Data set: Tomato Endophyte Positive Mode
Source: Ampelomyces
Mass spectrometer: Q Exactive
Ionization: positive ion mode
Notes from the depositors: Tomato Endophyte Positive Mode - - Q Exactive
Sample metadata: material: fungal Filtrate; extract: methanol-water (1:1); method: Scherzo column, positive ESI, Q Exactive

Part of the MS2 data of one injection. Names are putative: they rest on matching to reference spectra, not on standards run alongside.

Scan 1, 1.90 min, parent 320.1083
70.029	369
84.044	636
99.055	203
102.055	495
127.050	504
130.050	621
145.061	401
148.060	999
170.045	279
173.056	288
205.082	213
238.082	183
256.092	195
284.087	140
Likely formula C11H17N3O8 ([M+H]+, ion C11H18N3O8+).
Annotated peaks: 284.087: C11H14N3O6+ (2 H2O lost); 256.092: C10H14N3O5+ (CH2O2 + H2O lost); 238.082: C10H12N3O4+ (CH6O4 lost); 205.082: C7H13N2O5+ (C4H5NO3 lost); 173.056: C6H9N2O4+ (C5H9NO4 lost); 170.045: C7H8NO4+ (C4H10N2O4 lost); 148.060: C5H10NO4+ (C6H8N2O4 lost); 145.061: C5H9N2O3+ (C6H9NO5 lost); 130.050: C5H8NO3+ (C6H10N2O5 lost); 127.050: C5H7N2O2+ (C6H11NO6 lost); 102.055: C4H8NO2+; 99.055: C4H7N2O+; 84.044: C4H6NO+; 70.029: C3H4NO+
Chance of each structure for C11H17N3O8 [M+H]+: Asp-Gly-Glu, NC(CC(=O)O)C(=O)NCC(=O)NC(CCC(=O)O)C(=O)O (0.26); NC(CC(=O)NCC(=O)NC(CCC(=O)O)C(=O)O)C(=O)O (in silico) (0.04); not listed (0.70)

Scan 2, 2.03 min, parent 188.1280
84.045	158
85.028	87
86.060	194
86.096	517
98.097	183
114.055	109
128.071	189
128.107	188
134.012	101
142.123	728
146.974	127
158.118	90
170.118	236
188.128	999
Ion formula probably C9H18NO3+. Possibly formed in the source.
Annotated peaks: 188.128: C9H18NO3+ precursor; 170.118: C9H16NO2+ (H2O lost); 158.118: C8H16NO2+ (CH2O lost); 142.123: C8H16NO+ (CH2O2 lost); 128.107: C7H14NO+ (C2H4O2 lost); 128.071: C6H10NO2+ (C3H8O lost); 114.055: C5H8NO2+ (C4H10O lost); 98.097: C6H12N+ (C3H6O3 lost); 86.096: C5H12N+ (C4H6O3 lost); 86.060: C4H8NO+ (C5H10O2 lost); 85.028: C4H5O2+ (C5H13NO lost); 84.045: C4H6NO+ (C5H12O2 lost)

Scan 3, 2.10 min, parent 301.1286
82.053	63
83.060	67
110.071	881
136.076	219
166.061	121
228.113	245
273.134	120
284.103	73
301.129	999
Likely formula C15H16N4O3 ([M+H]+, ion C15H17N4O3+).
Annotated peaks: 301.129: C15H17N4O3+ precursor; 284.103: C15H14N3O3+ (NH3 lost); 273.134: C14H17N4O2+ (CO lost); 228.113: C13H14N3O+ (C2H3NO2 lost); 166.061: C7H8N3O2+ (C8H9NO lost); 136.076: C8H10NO+ (C7H7N3O2 lost); 110.071: C5H8N3+ (C10H9NO3 lost); 83.060: C4H7N2+
Chance of each structure: O=C1NC(Cc2cnc[nH]2)C(=O)NC1Cc1ccc(O)cc1 as [M+H]+ (in silico) (0.19); YH dipeptide, NC(Cc1ccc(O)cc1)C(=O)NC(Cc1cnc[nH]1)C(=O)O as [M+H-H2O]+ (0.05); not listed (0.76)

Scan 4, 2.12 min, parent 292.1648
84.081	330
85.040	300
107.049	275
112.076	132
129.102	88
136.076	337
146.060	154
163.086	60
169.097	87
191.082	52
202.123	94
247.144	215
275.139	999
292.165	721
Likely formula C15H21N3O3 ([M+H]+, ion C15H22N3O3+).
Annotated peaks: 292.165: C15H22N3O3+ precursor; 275.139: C15H19N2O3+ (NH3 lost); 247.144: C14H19N2O2+ (CH3NO lost); 202.123: C13H16NO+ (C2H6N2O2 lost); 191.082: C10H11N2O2+ (C5H11NO lost); 169.097: C8H13N2O2+ (C7H9NO lost); 163.086: C9H11N2O+ (C6H11NO2 lost); 146.060: C9H8NO+ (C6H14N2O2 lost); 136.076: C8H10NO+ (C7H12N2O2 lost); 129.102: C6H13N2O+ (C9H9NO2 lost); 112.076: C6H10NO+ (C9H12N2O2 lost); 107.049: C7H7O+ (C8H15N3O2 lost); 85.040: C3H5N2O+; 84.081: C5H10N+

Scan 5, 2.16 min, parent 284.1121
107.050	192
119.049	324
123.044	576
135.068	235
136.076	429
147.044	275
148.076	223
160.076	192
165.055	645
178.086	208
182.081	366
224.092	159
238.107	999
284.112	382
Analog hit: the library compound | O=C(O)CC(NC(Cc1ccc(O)cc1)C(=O)O)C(=O)O | [M+H]+ | delta -13.9793 | +H2 -O. Likely C13H17NO6, observed as [M+H]+. The formula is firmer than the structure.
Annotated peaks: 284.112: C13H18NO6+ precursor; 238.107: C12H16NO4+ (CH2O2 lost); 224.092: C11H14NO4+ (C2H4O2 lost); 178.086: C10H12NO2+ (C3H6O4 lost); 165.055: C9H9O3+ (C4H9NO3 lost); 160.076: C10H10NO+ (C3H8O5 lost); 147.044: C9H7O2+ (C4H11NO4 lost); 136.076: C8H10NO+ (C5H8O5 lost); 135.068: C8H9NO+•; 123.044: C7H7O2+ (C6H11NO4 lost); 119.049: C8H7O+ (C5H11NO5 lost)

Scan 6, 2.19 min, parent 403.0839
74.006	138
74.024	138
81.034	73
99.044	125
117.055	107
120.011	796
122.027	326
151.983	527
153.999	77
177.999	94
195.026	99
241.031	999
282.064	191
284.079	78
Likely formula C12H22N2O9S2 ([M+H]+, ion C12H23N2O9S2+). Class: Carboxylic acids and derivatives.
Annotated peaks: 284.079: C9H18NO7S+ (C3H5NO2S lost); 282.064: C9H16NO7S+ (C3H7NO2S lost); 241.031: C6H13N2O4S2+ (C6H10O5 lost); 122.027: C3H8NO2S+; 120.011: C3H6NO2S+; 117.055: C5H9O3+; 99.044: C5H7O2+; 81.034: C5H5O+; 74.024: C2H4NO2+; 74.006: C2H4NS+
Chance of each structure for C12H22N2O9S2 [M+H]+: NC(CSSCC(NC(=O)C(O)CC(O)C(O)CO)C(=O)O)C(=O)O (in silico) (0.11); not listed (0.89)

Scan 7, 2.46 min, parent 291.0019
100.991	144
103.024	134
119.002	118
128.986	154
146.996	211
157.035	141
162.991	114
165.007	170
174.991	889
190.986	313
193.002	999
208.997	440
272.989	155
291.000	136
Unassigned.

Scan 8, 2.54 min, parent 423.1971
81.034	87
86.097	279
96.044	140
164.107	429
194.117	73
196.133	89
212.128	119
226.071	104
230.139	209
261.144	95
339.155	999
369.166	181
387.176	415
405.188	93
Likely formula C17H30N2O10 ([M+H]+, ion C17H31N2O10+).
Annotated peaks: 387.176: C17H27N2O8+ (2 H2O lost); 369.166: C17H25N2O7+ (3 H2O lost); 339.155: C16H23N2O6+ (CH8O4 lost); 261.144: C11H21N2O5+ (C6H10O5 lost); 230.139: C11H20NO4+ (C6H11NO6 lost); 226.071: C10H12NO5+ (C7H19NO5 lost); 212.128: C11H18NO3+; 196.133: C11H18NO2+; 194.117: C11H16NO2+; 164.107: C10H14NO+; 96.044: C5H6NO+; 86.097: C5H12N+; 81.034: C5H5O+
Chance of each structure for C17H30N2O10 [M+H]+: N-Fructosyl isoleucylglutamate, CCC(C)C(NCC1(O)OCC(O)C(O)C1O)C(=O)NC(CCC(=O)O)C(=O)O (0.14); CC(C)CC(NCC(=O)C(O)C(O)C(O)CO)C(=O)NC(CCC(=O)O)C(=O)O (in silico) (0.10); not listed (0.76)

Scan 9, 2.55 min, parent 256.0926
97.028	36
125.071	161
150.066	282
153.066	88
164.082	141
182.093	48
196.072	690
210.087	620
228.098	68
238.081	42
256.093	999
Likely formula C10H13N3O5 ([M+H]+, ion C10H14N3O5+). Class: Carboxylic acids and derivatives.
Annotated peaks: 256.093: C10H14N3O5+ precursor; 238.081: C10H12N3O4+ (H2O lost); 228.098: C9H14N3O4+ (CO lost); 210.087: C9H12N3O3+ (CH2O2 lost); 196.072: C8H10N3O3+ (C2H4O2 lost); 182.093: C8H12N3O2+ (C2H2O3 lost); 164.082: C8H10N3O+ (C2H4O4 lost); 153.066: C7H9N2O2+ (C3H5NO3 lost); 150.066: C7H8N3O+ (C3H6O4 lost); 125.071: C6H9N2O+ (C4H5NO4 lost); 97.028: C5H5O2+ (C5H9N3O3 lost)

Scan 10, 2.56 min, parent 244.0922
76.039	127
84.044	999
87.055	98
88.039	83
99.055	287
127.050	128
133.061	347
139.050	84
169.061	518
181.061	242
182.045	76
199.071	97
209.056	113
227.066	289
Composition C9H14N3O5+; not identified further.
Annotated peaks: 227.066: C9H11N2O5+ (NH3 lost); 209.056: C9H9N2O4+ (H2O + NH3 lost); 199.071: C8H11N2O4+ (CH3NO lost); 182.045: C8H8NO4+ (CH6N2O lost); 181.061: C8H9N2O3+ (CH5NO2 lost); 169.061: C7H9N2O3+ (C2H5NO2 lost); 139.050: C6H7N2O2+ (C3H7NO3 lost); 133.061: C4H9N2O3+ (C5H5NO2 lost); 127.050: C5H7N2O2+ (C4H7NO3 lost); 99.055: C4H7N2O+ (C5H7NO4 lost); 88.039: C3H6NO2+ (C6H8N2O3 lost); 87.055: C3H7N2O+ (C6H7NO4 lost); 84.044: C4H6NO+ (C5H8N2O4 lost); 76.039: C2H6NO2+ (C7H8N2O3 lost)

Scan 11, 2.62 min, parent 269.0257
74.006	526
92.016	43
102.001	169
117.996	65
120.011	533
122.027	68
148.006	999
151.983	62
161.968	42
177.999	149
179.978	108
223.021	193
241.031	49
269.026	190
Likely formula C7H12N2O5S2 ([M+H]+, ion C7H13N2O5S2+).
Annotated peaks: 269.026: C7H13N2O5S2+ precursor; 241.031: C6H13N2O4S2+ (CO lost); 223.021: C6H11N2O3S2+ (CH2O2 lost); 179.978: C4H6NO3S2+ (C3H7NO2 lost); 177.999: C5H8NO2S2+ (C2H5NO3 lost); 161.968: C4H4NO2S2+ (C3H9NO3 lost); 151.983: C3H6NO2S2+ (C4H7NO3 lost); 148.006: C4H6NO3S+ (C3H7NO2S lost); 122.027: C3H8NO2S+ (C4H5NO3S lost); 120.011: C3H6NO2S+ (C4H7NO3S lost); 117.996: C3H4NO2S+ (C4H9NO3S lost); 102.001: C3H4NOS+ (C4H9NO4S lost); 92.016: C2H6NOS+ (C5H7NO4S lost); 74.006: C2H4NS+ (C5H9NO5S lost)
Chance of each structure for C7H12N2O5S2 [M+H]+: NC(CSSCC(NC=O)C(=O)O)C(=O)O (in silico) (0.16); not listed (0.84)

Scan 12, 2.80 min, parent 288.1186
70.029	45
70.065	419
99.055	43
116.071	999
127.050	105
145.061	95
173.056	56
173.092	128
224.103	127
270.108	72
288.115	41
Likely formula C11H17N3O6 ([M+H]+, ion C11H18N3O6+).
Annotated peaks: 270.108: C11H16N3O5+ (H2O lost); 224.103: C10H14N3O3+ (CH2O2 + H2O lost); 173.092: C7H13N2O3+ (C4H5NO3 lost); 173.056: C6H9N2O4+ (C5H9NO2 lost); 145.061: C5H9N2O3+ (C6H9NO3 lost); 127.050: C5H7N2O2+ (C6H11NO4 lost); 116.071: C5H10NO2+ (C6H8N2O4 lost); 99.055: C4H7N2O+ (C7H11NO5 lost); 70.065: C4H8N+; 70.029: C3H4NO+
Chance of each structure for C11H17N3O6 [M+H]+: Asp-Gly-Pro, NC(CC(=O)O)C(=O)NCC(=O)N1CCCC1C(=O)O (0.27); NC(CC(=O)NCC(=O)N1CCCC1C(=O)O)C(=O)O (in silico) (0.09); not listed (0.64)

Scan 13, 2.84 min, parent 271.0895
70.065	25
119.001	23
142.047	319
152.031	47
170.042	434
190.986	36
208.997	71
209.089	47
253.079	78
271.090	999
Likely formula C9H16N2O6 ([M+Na]+, ion C9H16N2NaO6+). Class: Carboxylic acids and derivatives.
Annotated peaks: 271.090: C9H16N2NaO6+ precursor; 253.079: C9H14N2NaO5+ (H2O lost); 209.089: C8H14N2NaO3+ (CH2O3 lost); 170.042: C5H9NNaO4+ (C4H7NO2 lost); 152.031: C5H7NNaO3+ (C4H9NO3 lost); 142.047: C4H9NNaO3+ (C5H7NO3 lost); 70.065: C4H8N+

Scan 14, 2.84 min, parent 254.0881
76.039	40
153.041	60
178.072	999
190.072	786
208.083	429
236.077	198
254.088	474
Likely formula C9H11N5O4 ([M+H]+, ion C9H12N5O4+).
Annotated peaks: 254.088: C9H12N5O4+ precursor; 236.077: C9H10N5O3+ (H2O lost); 208.083: C8H10N5O2+ (CH2O2 lost); 190.072: C8H8N5O+ (CH2O2 + H2O lost); 178.072: C7H8N5O+ (C2H4O3 lost); 153.041: C5H5N4O2+ (C4H7NO2 lost); 76.039: C2H6NO2+ (C7H6N4O2 lost)
Chance of each structure for C9H11N5O4 [M+H]+: O=C(O)C(CCO)Nc1nc2[nH]cnc2c(=O)[nH]1 (in silico) (0.12); not listed (0.88)

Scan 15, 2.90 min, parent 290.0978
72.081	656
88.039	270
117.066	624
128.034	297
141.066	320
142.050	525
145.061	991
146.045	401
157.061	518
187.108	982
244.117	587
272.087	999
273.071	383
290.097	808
Composition C10H16N3O7+; not identified further.
Annotated peaks: 290.097: C10H16N3O7+ precursor; 273.071: C10H13N2O7+ (NH3 lost); 272.087: C10H14N3O6+ (H2O lost); 187.108: C8H15N2O3+ (C2HNO4 lost); 157.061: C6H9N2O3+ (C4H7NO4 lost); 146.045: C5H8NO4+ (C5H8N2O3 lost); 145.061: C5H9N2O3+ (C5H7NO4 lost); 142.050: C6H8NO3+ (C4H8N2O4 lost); 141.066: C6H9N2O2+ (C4H7NO5 lost); 128.034: C5H6NO3+ (C5H10N2O4 lost); 117.066: C4H9N2O2+ (C6H7NO5 lost); 88.039: C3H6NO2+; 72.081: C4H10N+

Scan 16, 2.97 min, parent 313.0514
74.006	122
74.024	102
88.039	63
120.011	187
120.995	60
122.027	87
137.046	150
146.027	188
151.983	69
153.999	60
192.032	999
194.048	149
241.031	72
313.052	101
Likely formula C9H16N2O6S2 ([M+H]+, ion C9H17N2O6S2+).
Annotated peaks: 313.052: C9H17N2O6S2+ precursor; 241.031: C6H13N2O4S2+ (C3H4O2 lost); 194.048: C6H12NO4S+ (C3H5NO2S lost); 192.032: C6H10NO4S+ (C3H7NO2S lost); 153.999: C3H8NO2S2+ (C6H9NO4 lost); 151.983: C3H6NO2S2+ (C6H11NO4 lost); 146.027: C5H8NO2S+ (C4H9NO4S lost); 137.046: C5H13S2+ (C4H4N2O6 lost); 122.027: C3H8NO2S+ (C6H9NO4S lost); 120.995: C3H5O3S+ (C6H12N2O3S lost); 120.011: C3H6NO2S+ (C6H11NO4S lost); 88.039: C3H6NO2+; 74.024: C2H4NO2+; 74.006: C2H4NS+
Chance of each structure for C9H16N2O6S2 [M+H]+: CC(O)C(=O)NC(CSSCC(N)C(=O)O)C(=O)O (in silico) (0.22); not listed (0.78)

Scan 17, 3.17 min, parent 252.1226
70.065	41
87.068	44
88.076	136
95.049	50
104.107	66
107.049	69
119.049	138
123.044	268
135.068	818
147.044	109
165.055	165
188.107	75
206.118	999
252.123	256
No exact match. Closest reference: a known compound, CC(CO)NC(Cc1ccc(O)cc1)C(=O)O ([M+H]+ 240.1230), shifted by +12.0000 (+C). So [M+H]+ of C13H17NO4. Treat the relationship as a lead only.
Annotated peaks: 252.123: C13H18NO4+ precursor; 206.118: C12H16NO2+ (CH2O2 lost); 188.107: C12H14NO+ (CH2O2 + H2O lost); 165.055: C9H9O3+ (C4H9NO lost); 147.044: C9H7O2+ (C4H11NO2 lost); 135.068: C8H9NO+•; 123.044: C7H7O2+ (C6H11NO2 lost); 119.049: C8H7O+ (C5H11NO3 lost); 88.076: C4H10NO+ (C9H8O3 lost)

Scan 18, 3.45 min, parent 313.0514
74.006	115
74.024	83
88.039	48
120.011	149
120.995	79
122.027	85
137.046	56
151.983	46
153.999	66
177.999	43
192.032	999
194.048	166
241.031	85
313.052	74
Likely formula C9H16N2O6S2 ([M+H]+, ion C9H17N2O6S2+).
Annotated peaks: 313.052: C9H17N2O6S2+ precursor; 241.031: C6H13N2O4S2+ (C3H4O2 lost); 194.048: C6H12NO4S+ (C3H5NO2S lost); 192.032: C6H10NO4S+ (C3H7NO2S lost); 177.999: C5H8NO2S2+ (C4H9NO4 lost); 153.999: C3H8NO2S2+ (C6H9NO4 lost); 151.983: C3H6NO2S2+ (C6H11NO4 lost); 137.046: C5H13S2+ (C4H4N2O6 lost); 122.027: C3H8NO2S+ (C6H9NO4S lost); 120.995: C3H5O3S+ (C6H12N2O3S lost); 120.011: C3H6NO2S+ (C6H11NO4S lost); 88.039: C3H6NO2+; 74.024: C2H4NO2+; 74.006: C2H4NS+
Chance of each structure for C9H16N2O6S2 [M+H]+: CC(O)C(=O)NC(CSSCC(N)C(=O)O)C(=O)O (in silico) (0.22); not listed (0.78)

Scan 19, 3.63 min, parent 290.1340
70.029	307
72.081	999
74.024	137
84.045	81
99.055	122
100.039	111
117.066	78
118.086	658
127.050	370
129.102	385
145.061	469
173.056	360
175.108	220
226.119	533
Likely formula C11H19N3O6 ([M+H]+, ion C11H20N3O6+).
Annotated peaks: 226.119: C10H16N3O3+ (CH2O2 + H2O lost); 175.108: C7H15N2O3+ (C4H5NO3 lost); 173.056: C6H9N2O4+ (C5H11NO2 lost); 145.061: C5H9N2O3+ (C6H11NO3 lost); 129.102: C6H13N2O+ (C5H7NO5 lost); 127.050: C5H7N2O2+ (C6H13NO4 lost); 118.086: C5H12NO2+ (C6H8N2O4 lost); 117.066: C4H9N2O2+ (C7H11NO4 lost); 100.039: C4H6NO2+ (C7H14N2O4 lost); 99.055: C4H7N2O+ (C7H13NO5 lost); 84.045: C4H6NO+; 74.024: C2H4NO2+; 72.081: C4H10N+; 70.029: C3H4NO+
Chance of each structure for C11H19N3O6 [M+H]+: Asp-Gly-Val, CC(C)C(NC(=O)CNC(=O)C(N)CC(=O)O)C(=O)O (0.14); CC(C)C(NC(=O)CNC(=O)CC(N)C(=O)O)C(=O)O (in silico) (0.04); not listed (0.82)

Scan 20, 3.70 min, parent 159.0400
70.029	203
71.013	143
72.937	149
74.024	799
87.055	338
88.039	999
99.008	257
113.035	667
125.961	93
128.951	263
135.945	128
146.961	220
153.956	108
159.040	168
C5H6N2O4, [M+H]+: Dihydroorotic acid or an isomer (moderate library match). O=C1CC(C(=O)O)NC(=O)N1.
Annotated peaks: 159.040: C5H7N2O4+ precursor; 113.035: C4H5N2O2+ (CH2O2 lost); 99.008: C4H3O3+ (CH4N2O lost); 88.039: C3H6NO2+ (C2HNO2 lost); 87.055: C3H7N2O+ (C2O3 lost); 74.024: C2H4NO2+ (C3H3NO2 lost); 71.013: C3H3O2+ (C2H4N2O2 lost); 70.029: C3H4NO+ (C2H3NO3 lost)

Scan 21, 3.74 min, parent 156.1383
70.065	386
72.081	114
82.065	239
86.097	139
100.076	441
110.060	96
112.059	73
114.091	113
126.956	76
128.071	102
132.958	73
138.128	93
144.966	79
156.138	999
Composition C9H18NO+; not identified further.
Annotated peaks: 156.138: C9H18NO+ precursor; 138.128: C9H16N+ (H2O lost); 114.091: C6H12NO+ (C3H6 lost); 100.076: C5H10NO+ (C4H8 lost); 86.097: C5H12N+ (C4H6O lost); 82.065: C5H8N+ (C4H10O lost); 72.081: C4H10N+ (C5H8O lost); 70.065: C4H8N+ (C5H10O lost)

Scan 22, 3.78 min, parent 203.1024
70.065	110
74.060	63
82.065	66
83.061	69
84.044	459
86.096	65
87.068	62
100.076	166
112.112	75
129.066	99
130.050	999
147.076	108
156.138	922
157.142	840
Composition C8H15N2O4+; not identified further.
Annotated peaks: 147.076: C5H11N2O3+ (C3H4O lost); 130.050: C5H8NO3+ (C3H7NO lost); 129.066: C5H9N2O2+ (C3H6O2 lost); 112.112: C7H14N+ (CHNO4 lost); 100.076: C5H10NO+ (C3H5NO3 lost); 86.096: C5H12N+ (C3H3NO4 lost); 84.044: C4H6NO+ (C4H9NO3 lost); 83.061: C4H7N2+ (C4H8O4 lost); 82.065: C5H8N+ (C3H7NO4 lost); 74.060: C3H8NO+ (C5H7NO3 lost); 70.065: C4H8N+ (C4H7NO4 lost)

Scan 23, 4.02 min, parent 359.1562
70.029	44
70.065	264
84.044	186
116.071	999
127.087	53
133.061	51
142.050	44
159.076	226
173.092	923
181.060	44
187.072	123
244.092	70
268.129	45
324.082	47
Likely formula C14H22N4O7 ([M+H]+, ion C14H23N4O7+).
Annotated peaks: 268.129: C12H18N3O4+ (C2H5NO3 lost); 244.092: C9H14N3O5+ (C5H9NO2 lost); 187.072: C7H11N2O4+ (C7H12N2O3 lost); 181.060: C8H9N2O3+ (C6H14N2O4 lost); 173.092: C7H13N2O3+ (C7H10N2O4 lost); 159.076: C6H11N2O3+; 142.050: C6H8NO3+; 133.061: C4H9N2O3+; 127.087: C6H11N2O+; 116.071: C5H10NO2+; 84.044: C4H6NO+; 70.065: C4H8N+; 70.029: C3H4NO+

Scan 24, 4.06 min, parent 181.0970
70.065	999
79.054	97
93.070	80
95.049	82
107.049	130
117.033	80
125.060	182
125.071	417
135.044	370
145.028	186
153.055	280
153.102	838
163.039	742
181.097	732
Composition C9H13N2O2+; not identified further.
Annotated peaks: 181.097: C9H13N2O2+ precursor; 153.102: C8H13N2O+ (CO lost); 135.044: C8H7O2+ (CH6N2 lost); 125.071: C6H9N2O+ (C3H4O lost); 125.060: C7H9O2+ (C2H4N2 lost); 117.033: C8H5O+ (CH8N2O lost); 107.049: C7H7O+ (C2H6N2O lost); 95.049: C6H7O+ (C3H6N2O lost); 93.070: C7H9+ (C2H4N2O2 lost); 79.054: C6H7+ (C3H6N2O2 lost); 70.065: C4H8N+ (C5H5NO2 lost)

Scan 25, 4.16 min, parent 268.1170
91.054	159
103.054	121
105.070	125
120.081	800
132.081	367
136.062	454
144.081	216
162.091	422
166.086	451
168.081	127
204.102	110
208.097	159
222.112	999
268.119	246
Likely formula C13H17NO5 ([M+H]+, ion C13H18NO5+).
Annotated peaks: 268.119: C13H18NO5+ precursor; 222.112: C12H16NO3+ (CH2O2 lost); 208.097: C11H14NO3+ (C2H4O2 lost); 204.102: C12H14NO2+ (CH2O2 + H2O lost); 168.081: C12H10N+ (CH8O5 lost); 166.086: C9H12NO2+ (C4H6O3 lost); 162.091: C10H12NO+ (C3H6O4 lost); 144.081: C10H10N+ (C3H8O5 lost); 132.081: C9H10N+ (C4H8O5 lost); 120.081: C8H10N+ (C5H8O5 lost); 105.070: C8H9+ (C5H9NO5 lost); 103.054: C8H7+ (C5H11NO5 lost); 91.054: C7H7+ (C6H11NO5 lost)

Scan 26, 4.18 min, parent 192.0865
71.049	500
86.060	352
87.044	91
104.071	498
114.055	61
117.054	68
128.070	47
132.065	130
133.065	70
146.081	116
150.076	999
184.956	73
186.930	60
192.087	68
Likely formula C7H13NO5 ([M+H]+, ion C7H14NO5+).
Annotated peaks: 192.087: C7H14NO5+ precursor; 150.076: C5H12NO4+ (C2H2O lost); 146.081: C6H12NO3+ (CH2O2 lost); 132.065: C5H10NO3+ (C2H4O2 lost); 128.070: C6H10NO2+ (CH2O2 + H2O lost); 117.054: C5H9O3+ (C2H5NO2 lost); 114.055: C5H8NO2+ (C2H6O3 lost); 104.071: C4H10NO2+ (C3H4O3 lost); 87.044: C4H7O2+ (C3H7NO3 lost); 86.060: C4H8NO+ (C3H6O4 lost); 71.049: C4H7O+ (C3H7NO4 lost)
Chance of each structure for C7H13NO5 [M+H]+: CC(=O)N(O)CCCC(O)C(=O)O (in silico) (0.12); not listed (0.88)

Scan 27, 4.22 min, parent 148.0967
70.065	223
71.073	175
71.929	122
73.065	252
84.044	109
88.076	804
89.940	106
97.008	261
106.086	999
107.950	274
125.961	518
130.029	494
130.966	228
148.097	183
Composition C6H14NO3+; not identified further. Class: Carboxylic acids and derivatives.
Annotated peaks: 148.097: C6H14NO3+ precursor; 106.086: C4H12NO2+ (C2H2O lost); 88.076: C4H10NO+ (C2H4O2 lost); 84.044: C4H6NO+ (C2H8O2 lost); 73.065: C4H9O+ (C2H5NO2 lost); 70.065: C4H8N+ (C2H6O3 lost)

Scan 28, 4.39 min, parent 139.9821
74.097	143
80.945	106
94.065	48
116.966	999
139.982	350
No annotation.

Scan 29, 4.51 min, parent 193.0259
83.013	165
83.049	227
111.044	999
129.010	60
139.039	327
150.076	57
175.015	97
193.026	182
Likely formula C7H9ClO4 ([M+H]+, ion C7H10ClO4+).
Annotated peaks: 193.026: C7H10ClO4+ precursor; 175.015: C7H8ClO3+ (H2O lost); 139.039: C7H7O3+ (H3ClO lost); 129.010: C6H6ClO+ (CH2O2 + H2O lost); 111.044: C6H7O2+ (CH3ClO2 lost); 83.049: C5H7O+ (C2H3ClO3 lost); 83.013: C4H3O2+ (C3H7ClO2 lost)
Chance of each structure for C7H9ClO4 [M+H]+: 6-chloro-4,5-dihydroxy-2-(hydroxymethyl)cyclohex-2-en-1-one, O=C1C(CO)=CC(O)C(O)C1Cl (0.04); O=C1C=C(CO)C(O)C(O)C1Cl (in silico) (0.03); O=CC1=CC(O)C(O)C(O)C1Cl (in silico) (0.03); not listed (0.90)

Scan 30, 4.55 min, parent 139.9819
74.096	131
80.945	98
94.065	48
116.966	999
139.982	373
No confident match or formula.

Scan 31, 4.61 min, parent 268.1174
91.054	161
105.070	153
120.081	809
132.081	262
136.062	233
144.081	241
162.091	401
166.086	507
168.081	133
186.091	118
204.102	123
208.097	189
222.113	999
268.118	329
Likely formula C13H17NO5 ([M+H]+, ion C13H18NO5+).
Annotated peaks: 268.118: C13H18NO5+ precursor; 222.113: C12H16NO3+ (CH2O2 lost); 208.097: C11H14NO3+ (C2H4O2 lost); 204.102: C12H14NO2+ (CH2O2 + H2O lost); 186.091: C12H12NO+ (CH6O4 lost); 168.081: C12H10N+ (CH8O5 lost); 166.086: C9H12NO2+ (C4H6O3 lost); 162.091: C10H12NO+ (C3H6O4 lost); 144.081: C10H10N+ (C3H8O5 lost); 132.081: C9H10N+ (C4H8O5 lost); 120.081: C8H10N+ (C5H8O5 lost); 105.070: C8H9+ (C5H9NO5 lost); 91.054: C7H7+ (C6H11NO5 lost)

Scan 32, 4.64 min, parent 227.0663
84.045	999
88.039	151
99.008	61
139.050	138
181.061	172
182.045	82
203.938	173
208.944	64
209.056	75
Composition C9H11N2O5+; not identified further.
Annotated peaks: 209.056: C9H9N2O4+ (H2O lost); 182.045: C8H8NO4+ (CH3NO lost); 181.061: C8H9N2O3+ (CH2O2 lost); 139.050: C6H7N2O2+ (C3H4O3 lost); 99.008: C4H3O3+ (C5H8N2O2 lost); 88.039: C3H6NO2+ (C6H5NO3 lost); 84.045: C4H6NO+ (C5H5NO4 lost)

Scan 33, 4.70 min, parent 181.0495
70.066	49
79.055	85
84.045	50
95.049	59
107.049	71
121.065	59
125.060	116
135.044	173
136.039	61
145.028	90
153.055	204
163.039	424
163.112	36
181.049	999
Precursor ion composition C9H9O4+; no structure assigned.
Annotated peaks: 181.049: C9H9O4+ precursor; 163.039: C9H7O3+ (H2O lost); 153.055: C8H9O3+ (CO lost); 145.028: C9H5O2+ (2 H2O lost); 135.044: C8H7O2+ (CH2O2 lost); 125.060: C7H9O2+ (C2O2 lost); 107.049: C7H7O+ (C2H2O3 lost); 95.049: C6H7O+ (C3H2O3 lost); 79.055: C6H7+ (C3H2O4 lost)
